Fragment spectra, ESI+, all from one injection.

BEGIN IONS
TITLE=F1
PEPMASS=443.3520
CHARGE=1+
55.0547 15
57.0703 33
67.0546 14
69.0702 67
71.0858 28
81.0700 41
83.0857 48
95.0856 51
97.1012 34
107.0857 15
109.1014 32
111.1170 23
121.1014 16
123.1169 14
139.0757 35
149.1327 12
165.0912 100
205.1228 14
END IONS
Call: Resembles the [M+H]+ spectrum of FA 22:1 (m/z 339.3258); the precursor differs by +C7H4O. Likely C29H46O3, observed as [M+H]+. The link is tentative. Eluted at 7.0 min.
Assigned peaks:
- m/z 149.1327 C11H17+
- m/z 123.1169 C9H15+
- m/z 121.1014 C9H13+
- m/z 111.1170 C8H15+
- m/z 109.1014 C8H13+
- m/z 107.0857 C8H11+
- m/z 97.1012 C7H13+
- m/z 95.0856 C7H11+
- m/z 83.0857 C6H11+
- m/z 81.0700 C6H9+
- m/z 71.0858 C5H11+
- m/z 69.0702 C5H9+
- m/z 67.0546 C5H7+
- m/z 57.0703 C4H9+
- m/z 55.0547 C4H7+

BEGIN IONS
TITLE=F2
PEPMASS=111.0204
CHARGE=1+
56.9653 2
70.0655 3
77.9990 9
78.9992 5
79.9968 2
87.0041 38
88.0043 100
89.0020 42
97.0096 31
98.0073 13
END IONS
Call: Unassigned. Eluted at 3.1 min.

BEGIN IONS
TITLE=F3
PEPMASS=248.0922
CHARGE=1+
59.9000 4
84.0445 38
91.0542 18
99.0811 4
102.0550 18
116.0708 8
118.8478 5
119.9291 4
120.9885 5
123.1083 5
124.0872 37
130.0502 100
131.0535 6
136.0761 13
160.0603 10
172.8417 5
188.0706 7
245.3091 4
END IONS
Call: Composition C13H14NO4+; not identified further. Likely class: Carboxylic acids and derivatives. (p = 0.97). Eluted at 2.0 min.
Ranked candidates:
- 0.30 N-Phenylacetylglutamic acid, O=C(O)CCC(NC(=O)Cc1ccccc1)C(=O)O as [M+H-H2O]+
- 0.04 5-oxo-1-(2-phenylacetyl)pyrrolidine-2-carboxylic acid, O=C(O)C1CCC(=O)N1C(=O)Cc1ccccc1 as [M+H]+
- 0.03 N-(2,6-dioxooxan-3-yl)-2-phenylacetamide, O=C(Cc1ccccc1)NC1CCC(=O)OC1=O as [M+H]+
- 0.63 something else
Assigned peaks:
- m/z 188.0706 C11H10NO2+ (C2H4O2 lost)
- m/z 160.0603 C6H10NO4+ (C7H4 lost)
- m/z 136.0761 C8H10NO+
- m/z 130.0502 C5H8NO3+
- m/z 116.0708 C5H10NO2+
- m/z 102.0550 C4H8NO2+
- m/z 91.0542 C7H7+
- m/z 84.0445 C4H6NO+

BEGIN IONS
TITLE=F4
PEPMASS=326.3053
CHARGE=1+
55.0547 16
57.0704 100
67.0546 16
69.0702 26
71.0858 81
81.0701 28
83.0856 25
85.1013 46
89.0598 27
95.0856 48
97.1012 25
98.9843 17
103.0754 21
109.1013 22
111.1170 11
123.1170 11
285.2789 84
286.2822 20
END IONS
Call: Composition C20H40NO2+; not identified further. (p = 0.99). Eluted at 7.4 min.
Assigned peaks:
- m/z 285.2789 C18H37O2+ (C2H3N lost)
- m/z 123.1170 C9H15+
- m/z 111.1170 C8H15+
- m/z 109.1013 C8H13+
- m/z 103.0754 C5H11O2+
- m/z 97.1012 C7H13+
- m/z 95.0856 C7H11+
- m/z 85.1013 C6H13+
- m/z 83.0856 C6H11+
- m/z 81.0701 C6H9+
- m/z 71.0858 C5H11+
- m/z 69.0702 C5H9+
- m/z 67.0546 C5H7+
- m/z 57.0704 C4H9+
- m/z 55.0547 C4H7+

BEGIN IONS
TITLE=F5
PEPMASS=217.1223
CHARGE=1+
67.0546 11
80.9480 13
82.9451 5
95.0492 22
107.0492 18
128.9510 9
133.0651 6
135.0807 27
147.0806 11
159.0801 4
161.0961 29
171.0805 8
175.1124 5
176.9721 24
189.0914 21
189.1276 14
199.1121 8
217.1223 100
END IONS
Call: Composition C14H17O2+; not identified further. (p = 0.98). Eluted at 4.7 min.
Assigned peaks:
- m/z 217.1223 C14H17O2+ (precursor)
- m/z 199.1121 C14H15O+ (H2O lost)
- m/z 189.1276 C13H17O+ (CO lost)
- m/z 189.0914 C12H13O2+ (C2H4 lost)
- m/z 175.1124 C12H15O+ (C2H2O lost)
- m/z 171.0805 C12H11O+ (C2H6O lost)
- m/z 161.0961 C11H13O+ (C3H4O lost)
- m/z 159.0801 C11H11O+ (C3H6O lost)
- m/z 147.0806 C10H11O+ (C4H6O lost)
- m/z 135.0807 C9H11O+ (C5H6O lost)
- m/z 133.0651 C9H9O+ (C5H8O lost)
- m/z 107.0492 C7H7O+
- m/z 95.0492 C6H7O+
- m/z 67.0546 C5H7+

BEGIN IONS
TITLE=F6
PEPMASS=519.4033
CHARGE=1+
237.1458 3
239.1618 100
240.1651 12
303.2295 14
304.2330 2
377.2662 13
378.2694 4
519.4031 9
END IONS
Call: No annotation. Eluted at 7.3 min.

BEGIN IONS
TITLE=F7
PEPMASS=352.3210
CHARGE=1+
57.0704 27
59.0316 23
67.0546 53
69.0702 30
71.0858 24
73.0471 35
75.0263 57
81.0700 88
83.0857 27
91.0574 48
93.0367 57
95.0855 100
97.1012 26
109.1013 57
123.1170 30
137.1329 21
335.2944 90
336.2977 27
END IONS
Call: Composition C22H42NO2+; not identified further. (p = 0.99). Eluted at 6.3 min.
Assigned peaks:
- m/z 335.2944 C22H39O2+ (NH3 lost)
- m/z 137.1329 C10H17+
- m/z 123.1170 C9H15+
- m/z 109.1013 C8H13+
- m/z 97.1012 C7H13+
- m/z 95.0855 C7H11+
- m/z 83.0857 C6H11+
- m/z 81.0700 C6H9+
- m/z 71.0858 C5H11+
- m/z 69.0702 C5H9+
- m/z 67.0546 C5H7+
- m/z 57.0704 C4H9+

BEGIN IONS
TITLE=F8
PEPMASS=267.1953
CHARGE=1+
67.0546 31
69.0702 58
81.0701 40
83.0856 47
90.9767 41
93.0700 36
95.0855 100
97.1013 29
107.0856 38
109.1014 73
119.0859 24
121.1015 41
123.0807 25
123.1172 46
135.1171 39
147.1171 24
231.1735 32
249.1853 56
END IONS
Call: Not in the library, but it fragments like FA 18:2;O offset by -30.0470 = -C2H6. Likely C16H26O3, observed as [M+H]+. The link is tentative. Eluted at 5.6 min.
Assigned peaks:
- m/z 249.1853 C16H25O2+ (H2O lost)
- m/z 147.1171 C11H15+
- m/z 135.1171 C10H15+
- m/z 123.1172 C9H15+
- m/z 123.0807 C8H11O+
- m/z 121.1015 C9H13+
- m/z 119.0859 C9H11+
- m/z 109.1014 C8H13+
- m/z 107.0856 C8H11+
- m/z 97.1013 C7H13+
- m/z 95.0855 C7H11+
- m/z 93.0700 C7H9+
- m/z 83.0856 C6H11+
- m/z 81.0701 C6H9+
- m/z 69.0702 C5H9+
- m/z 67.0546 C5H7+

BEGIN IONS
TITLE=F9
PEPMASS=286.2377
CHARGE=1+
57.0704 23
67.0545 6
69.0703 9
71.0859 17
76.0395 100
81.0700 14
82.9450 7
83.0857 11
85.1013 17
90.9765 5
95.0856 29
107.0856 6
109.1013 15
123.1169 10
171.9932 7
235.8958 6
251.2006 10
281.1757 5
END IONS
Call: Composition C16H32NO3+; not identified further. (p = 1.00). Eluted at 5.6 min.
Assigned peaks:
- m/z 251.2006 C16H27O2+ (H2O + NH3 lost)
- m/z 123.1169 C9H15+
- m/z 109.1013 C8H13+
- m/z 107.0856 C8H11+
- m/z 95.0856 C7H11+
- m/z 85.1013 C6H13+
- m/z 83.0857 C6H11+
- m/z 81.0700 C6H9+
- m/z 76.0395 C2H6NO2+
- m/z 71.0859 C5H11+
- m/z 69.0703 C5H9+
- m/z 67.0545 C5H7+
- m/z 57.0704 C4H9+

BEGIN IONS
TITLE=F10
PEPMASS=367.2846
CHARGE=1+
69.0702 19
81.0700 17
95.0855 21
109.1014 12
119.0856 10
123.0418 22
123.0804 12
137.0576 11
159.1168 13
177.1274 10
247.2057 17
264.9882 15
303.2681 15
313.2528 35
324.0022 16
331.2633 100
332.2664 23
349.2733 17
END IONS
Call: Composition C22H39O4+; not identified further. (p = 0.99). Eluted at 5.9 min.
Assigned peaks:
- m/z 349.2733 C22H37O3+ (H2O lost)
- m/z 331.2633 C22H35O2+ (2 H2O lost)
- m/z 313.2528 C22H33O+ (3 H2O lost)
- m/z 303.2681 C21H35O+ (CH2O2 + H2O lost)
- m/z 247.2057 C17H27O+
- m/z 177.1274 C12H17O+
- m/z 159.1168 C12H15+
- m/z 123.0804 C8H11O+
- m/z 119.0856 C9H11+
- m/z 109.1014 C8H13+
- m/z 95.0855 C7H11+
- m/z 81.0700 C6H9+
- m/z 69.0702 C5H9+

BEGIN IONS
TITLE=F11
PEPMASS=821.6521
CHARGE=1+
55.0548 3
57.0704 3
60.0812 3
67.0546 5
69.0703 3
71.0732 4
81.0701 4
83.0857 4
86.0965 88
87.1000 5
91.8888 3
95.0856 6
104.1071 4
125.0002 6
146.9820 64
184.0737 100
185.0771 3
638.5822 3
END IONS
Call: Composition C46H91N2NaO6P+; not identified further. (p = 0.94). Eluted at 6.9 min.
Assigned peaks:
- m/z 146.9820 C2H5NaO4P+
- m/z 95.0856 C7H11+
- m/z 86.0965 C5H12N+
- m/z 83.0857 C6H11+
- m/z 81.0701 C6H9+
- m/z 67.0546 C5H7+

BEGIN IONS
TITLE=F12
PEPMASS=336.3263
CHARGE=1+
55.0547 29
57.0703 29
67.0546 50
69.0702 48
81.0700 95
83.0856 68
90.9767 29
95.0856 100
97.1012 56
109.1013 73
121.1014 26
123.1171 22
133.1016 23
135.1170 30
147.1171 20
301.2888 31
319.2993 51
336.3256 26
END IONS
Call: Likely formula C22H41NO ([M+H]+, ion C22H42NO+). (p = 0.91). Eluted at 6.2 min.
Assigned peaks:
- m/z 336.3256 C22H42NO+ (precursor)
- m/z 319.2993 C22H39O+ (NH3 lost)
- m/z 301.2888 C22H37+ (H2O + NH3 lost)
- m/z 147.1171 C11H15+
- m/z 135.1170 C10H15+
- m/z 133.1016 C10H13+
- m/z 123.1171 C9H15+
- m/z 121.1014 C9H13+
- m/z 109.1013 C8H13+
- m/z 97.1012 C7H13+
- m/z 95.0856 C7H11+
- m/z 83.0856 C6H11+
- m/z 81.0700 C6H9+
- m/z 69.0702 C5H9+
- m/z 67.0546 C5H7+
- m/z 57.0703 C4H9+
- m/z 55.0547 C4H7+

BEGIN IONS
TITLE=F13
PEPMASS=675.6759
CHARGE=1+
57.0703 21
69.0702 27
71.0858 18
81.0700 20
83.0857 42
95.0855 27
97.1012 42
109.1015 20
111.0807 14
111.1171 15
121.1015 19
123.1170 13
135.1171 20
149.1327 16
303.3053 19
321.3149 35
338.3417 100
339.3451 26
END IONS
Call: Composition C44H87N2O2+; not identified further. Likely class: Fatty Acyls. (p = 0.99). Eluted at 7.6 min.
Assigned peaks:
- m/z 338.3417 C22H44NO+
- m/z 321.3149 C22H41O+
- m/z 303.3053 C22H39+
- m/z 149.1327 C11H17+
- m/z 135.1171 C10H15+
- m/z 123.1170 C9H15+
- m/z 121.1015 C9H13+
- m/z 111.1171 C8H15+
- m/z 111.0807 C7H11O+
- m/z 109.1015 C8H13+
- m/z 97.1012 C7H13+
- m/z 95.0855 C7H11+
- m/z 83.0857 C6H11+
- m/z 81.0700 C6H9+
- m/z 71.0858 C5H11+
- m/z 69.0702 C5H9+
- m/z 57.0703 C4H9+

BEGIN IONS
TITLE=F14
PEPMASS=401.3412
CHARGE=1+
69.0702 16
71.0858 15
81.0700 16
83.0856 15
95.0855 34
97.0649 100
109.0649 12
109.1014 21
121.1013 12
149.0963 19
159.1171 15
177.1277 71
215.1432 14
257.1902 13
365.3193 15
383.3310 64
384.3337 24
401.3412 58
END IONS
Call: Formula C27H44O2, ion [M+H]+. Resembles 7-alpha-hydroxy-4-cholesten-3-one (CC(C)CCCC(C)C1CCC2C3C(O)CC4=CC(=O)CCC4(C)C3CCC12C) but not peak for peak; possibly an isomer. Ambiguous: 7alpha-Hydroxy-4-cholesten-3-one (CC(C)CCCC(C)C1CCC2C3C(O)C=C4CC(=O)CCC4(C)C3CCC12C) fits too. Eluted at 7.2 min.
Assigned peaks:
- m/z 401.3412 C27H45O2+ (precursor)
- m/z 383.3310 C27H43O+ (H2O lost)
- m/z 257.1902 C18H25O+
- m/z 177.1277 C12H17O+
- m/z 149.0963 C10H13O+
- m/z 109.1014 C8H13+
- m/z 97.0649 C6H9O+
- m/z 95.0855 C7H11+
- m/z 83.0856 C6H11+
- m/z 81.0700 C6H9+
- m/z 71.0858 C5H11+

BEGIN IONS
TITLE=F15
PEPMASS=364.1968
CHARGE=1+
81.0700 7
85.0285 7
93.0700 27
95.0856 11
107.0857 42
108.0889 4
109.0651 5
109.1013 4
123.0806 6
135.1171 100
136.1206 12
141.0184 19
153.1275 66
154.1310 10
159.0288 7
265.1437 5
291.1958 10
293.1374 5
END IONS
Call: Likely formula C16H26O8 ([M+NH4]+, ion C16H30NO8+). Likely class: Organooxygen compounds. (p = 0.98). Eluted at 3.0 min.
Assigned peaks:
- m/z 265.1437 C15H21O4+ (CH9NO4 lost)
- m/z 159.0288 C6H7O5+
- m/z 153.1275 C10H17O+
- m/z 141.0184 C6H5O4+
- m/z 135.1171 C10H15+
- m/z 123.0806 C8H11O+
- m/z 109.1013 C8H13+
- m/z 109.0651 C7H9O+
- m/z 107.0857 C8H11+
- m/z 95.0856 C7H11+
- m/z 93.0700 C7H9+
- m/z 85.0285 C4H5O2+
- m/z 81.0700 C6H9+

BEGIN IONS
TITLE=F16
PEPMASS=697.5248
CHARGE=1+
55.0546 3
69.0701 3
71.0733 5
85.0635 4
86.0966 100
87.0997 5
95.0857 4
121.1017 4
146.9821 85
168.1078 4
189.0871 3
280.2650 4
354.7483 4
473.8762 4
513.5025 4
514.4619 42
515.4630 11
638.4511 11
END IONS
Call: Lipid SM 32:1;O2 (C37H75N2O6P, [M+Na]+); chains and positions are not fixed. (p = 0.95). Eluted at 6.6 min.
Assigned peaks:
- m/z 638.4511 C34H66NNaO6P+ (C3H9N lost)
- m/z 514.4619 C34H60NO2+
- m/z 146.9821 C2H5NaO4P+
- m/z 121.1017 C9H13+
- m/z 95.0857 C7H11+
- m/z 86.0966 C5H12N+

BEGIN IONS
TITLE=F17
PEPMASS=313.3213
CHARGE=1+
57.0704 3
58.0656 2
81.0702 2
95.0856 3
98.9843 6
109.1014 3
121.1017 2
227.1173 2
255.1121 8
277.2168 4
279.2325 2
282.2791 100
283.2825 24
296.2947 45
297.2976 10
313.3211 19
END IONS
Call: Likely formula C19H40N2O ([M+H]+, ion C19H41N2O+). (p = 0.98). Eluted at 5.2 min.
Assigned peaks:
- m/z 313.3211 C19H41N2O+ (precursor)
- m/z 296.2947 C19H38NO+ (NH3 lost)
- m/z 282.2791 C18H36NO+ (CH5N lost)

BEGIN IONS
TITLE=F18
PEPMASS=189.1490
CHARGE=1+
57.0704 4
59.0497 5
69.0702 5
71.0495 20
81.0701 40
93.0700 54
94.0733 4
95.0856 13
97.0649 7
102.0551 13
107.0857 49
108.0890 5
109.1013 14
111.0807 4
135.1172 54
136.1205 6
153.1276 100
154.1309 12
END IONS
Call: Likely formula C10H20O3 ([M+H]+, ion C10H21O3+). (p = 0.98). Eluted at 2.6 min.
Ranked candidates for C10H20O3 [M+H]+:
- 0.04 p-Menthane-1,2,8-triol, CC(C)(O)C1CCC(C)(O)C(O)C1
- 0.04 2,6-Dimethyl-7-octene-2,3,6-triol, C=CC(C)(O)CCC(O)C(C)(C)O
- 0.03 p-menthane-2,8,9-triol, CC1CCC(C(C)(O)CO)CC1O
- 0.89 something else
Assigned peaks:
- m/z 153.1276 C10H17O+ (2 H2O lost)
- m/z 135.1172 C10H15+ (3 H2O lost)
- m/z 111.0807 C7H11O+ (C3H10O2 lost)
- m/z 109.1013 C8H13+ (C2H8O3 lost)
- m/z 107.0857 C8H11+ (C2H10O3 lost)
- m/z 97.0649 C6H9O+ (C4H12O2 lost)
- m/z 95.0856 C7H11+ (C3H10O3 lost)
- m/z 93.0700 C7H9+ (C3H12O3 lost)
- m/z 81.0701 C6H9+
- m/z 71.0495 C4H7O+
- m/z 69.0702 C5H9+
- m/z 59.0497 C3H7O+
- m/z 57.0704 C4H9+

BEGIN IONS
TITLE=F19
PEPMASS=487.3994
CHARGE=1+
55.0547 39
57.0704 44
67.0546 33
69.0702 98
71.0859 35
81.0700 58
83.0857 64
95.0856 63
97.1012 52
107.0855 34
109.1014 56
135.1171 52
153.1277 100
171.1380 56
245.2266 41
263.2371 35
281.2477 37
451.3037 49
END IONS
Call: Likely formula C28H54O6 ([M+H]+, ion C28H55O6+). Likely class: Fatty Acyls. (p = 0.94). Eluted at 6.5 min.
Ranked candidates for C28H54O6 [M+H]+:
- 0.14 CCCCCCCCC(O)C(CCCCCCCC(=O)O)OC(=O)CC(C)CCCC(C)(C)O
- 0.08 CCCCCCCCC(OC(=O)CC(C)CCCC(C)(C)O)C(O)CCCCCCCC(=O)O
- 0.78 something else
Assigned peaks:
- m/z 281.2477 C18H33O2+
- m/z 263.2371 C18H31O+
- m/z 245.2266 C18H29+
- m/z 171.1380 C10H19O2+
- m/z 153.1277 C10H17O+
- m/z 135.1171 C10H15+
- m/z 109.1014 C8H13+
- m/z 107.0855 C8H11+
- m/z 97.1012 C7H13+
- m/z 95.0856 C7H11+
- m/z 83.0857 C6H11+
- m/z 81.0700 C6H9+
- m/z 71.0859 C5H11+
- m/z 69.0702 C5H9+
- m/z 67.0546 C5H7+
- m/z 57.0704 C4H9+
- m/z 55.0547 C4H7+

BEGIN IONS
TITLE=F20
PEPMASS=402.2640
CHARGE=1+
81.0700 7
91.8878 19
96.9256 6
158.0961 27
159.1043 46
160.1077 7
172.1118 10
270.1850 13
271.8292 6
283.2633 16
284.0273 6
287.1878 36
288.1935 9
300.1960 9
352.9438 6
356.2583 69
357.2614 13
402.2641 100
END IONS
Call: Likely formula C24H35NO4 ([M+H]+, ion C24H36NO4+). (p = 0.93). Eluted at 5.6 min.
Assigned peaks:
- m/z 402.2641 C24H36NO4+ (precursor)
- m/z 356.2583 C23H34NO2+ (CH2O2 lost)
- m/z 300.1960 C19H26NO2+
- m/z 287.1878 C18H25NO2+•
- m/z 270.1850 C18H24NO+
- m/z 172.1118 C12H14N+
- m/z 159.1043 C11H13N+•
- m/z 158.0961 C11H12N+
- m/z 81.0700 C6H9+

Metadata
Species: Homo sapiens
MS platform: Q Exactive
Study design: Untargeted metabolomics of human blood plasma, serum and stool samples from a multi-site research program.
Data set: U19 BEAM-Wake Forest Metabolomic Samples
Keywords: Serum, Plasma, Fecal
